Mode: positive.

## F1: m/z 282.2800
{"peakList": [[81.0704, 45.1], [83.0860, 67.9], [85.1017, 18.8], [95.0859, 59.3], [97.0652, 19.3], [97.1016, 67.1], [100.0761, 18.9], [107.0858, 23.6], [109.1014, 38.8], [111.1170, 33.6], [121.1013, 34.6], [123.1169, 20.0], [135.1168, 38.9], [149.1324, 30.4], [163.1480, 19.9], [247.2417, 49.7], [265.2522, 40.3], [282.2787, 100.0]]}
Ion formula C18H36NO+; adduct and structure open. Class: Fatty Acyls. Estimated probability 1.00. RT 250 s.
Peaks:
  81.0704 C6H9+
  83.0860 C6H11+
  85.1017 C6H13+
  95.0859 C7H11+
  97.0652 C6H9O+
  97.1016 C7H13+
  100.0761 C5H10NO+
  107.0858 C8H11+
  109.1014 C8H13+
  111.1170 C8H15+
  121.1013 C9H13+
  123.1169 C9H15+
  135.1168 C10H15+
  149.1324 C11H17+
  247.2417 C18H31+ (H2O + NH3 lost)
  265.2522 C18H33O+ (NH3 lost)
  282.2787 precursor

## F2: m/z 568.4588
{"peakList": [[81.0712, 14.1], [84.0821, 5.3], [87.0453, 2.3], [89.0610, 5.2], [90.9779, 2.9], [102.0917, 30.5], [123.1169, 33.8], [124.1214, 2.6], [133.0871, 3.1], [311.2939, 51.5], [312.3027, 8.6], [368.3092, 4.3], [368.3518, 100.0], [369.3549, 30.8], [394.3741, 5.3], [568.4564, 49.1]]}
Likely formula C33H61NO6 ([M+H]+, ion C33H62NO6+). Class: Fatty Acyls. Estimated probability 0.95. RT 251 s.
Chance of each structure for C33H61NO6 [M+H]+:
  CCCCCCCCCCCCCCCCCC(=O)OCCN1C(C)(C)CC(OC(=O)CCC(=O)O)CC1(C)C (in silico) (0.22)
  not listed (0.78)
Peaks:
  102.0917 C5H12NO+
  123.1169 C9H15+
  311.2939 C20H39O2+
  368.3518 C23H46NO2+
  568.4564 precursor

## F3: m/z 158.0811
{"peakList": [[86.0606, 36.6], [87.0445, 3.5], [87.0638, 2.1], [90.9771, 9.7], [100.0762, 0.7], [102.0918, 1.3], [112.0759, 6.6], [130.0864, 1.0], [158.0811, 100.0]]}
Ion formula C7H12NO3+; adduct and structure open. Estimated probability 1.00. RT 265 s.
Peaks:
  86.0606 C4H8NO+ (C3H4O2 lost)
  87.0445 C4H7O2+ (C3H5NO lost)
  112.0759 C6H10NO+ (CH2O2 lost)
  158.0811 precursor

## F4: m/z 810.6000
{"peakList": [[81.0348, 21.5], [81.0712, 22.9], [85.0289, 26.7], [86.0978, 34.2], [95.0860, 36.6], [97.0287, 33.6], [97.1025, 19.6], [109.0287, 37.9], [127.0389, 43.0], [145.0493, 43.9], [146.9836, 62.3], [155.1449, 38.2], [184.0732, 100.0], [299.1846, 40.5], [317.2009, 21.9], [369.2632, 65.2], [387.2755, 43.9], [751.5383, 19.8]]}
Ion formula C46H85NO8P+; adduct and structure open. Class: Glycerophospholipids. Estimated probability 0.92. RT 270 s.
Peaks:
  85.0289 C4H5O2+
  95.0860 C7H11+
  97.0287 C5H5O2+
  109.0287 C6H5O2+
  127.0389 C6H7O3+
  145.0493 C6H9O4+
  146.9836 C4H4O4P+
  184.0732 C5H15NO4P+
  299.1846 C16H27O5+
  369.2632 C21H37O5+

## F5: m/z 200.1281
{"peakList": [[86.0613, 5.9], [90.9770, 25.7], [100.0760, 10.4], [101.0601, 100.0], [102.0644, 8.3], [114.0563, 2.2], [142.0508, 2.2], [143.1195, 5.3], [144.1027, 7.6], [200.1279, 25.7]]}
Ion formula C10H18NO3+; adduct and structure open. Estimated probability 0.98. RT 292 s.
Peaks:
  100.0760 C5H10NO+
  101.0601 C5H9O2+ (C5H9NO lost)
  144.1027 C7H14NO2+ (C3H4O lost)
  200.1279 precursor

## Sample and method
Organism or sample type: Rothia sp.
Mass spectrometer: Q-Exactive
Preparation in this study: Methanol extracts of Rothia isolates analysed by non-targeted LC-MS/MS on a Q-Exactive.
Sample metadata: extract: methanol; strain: isolate 4
Title: Rothia Isolates
Accession: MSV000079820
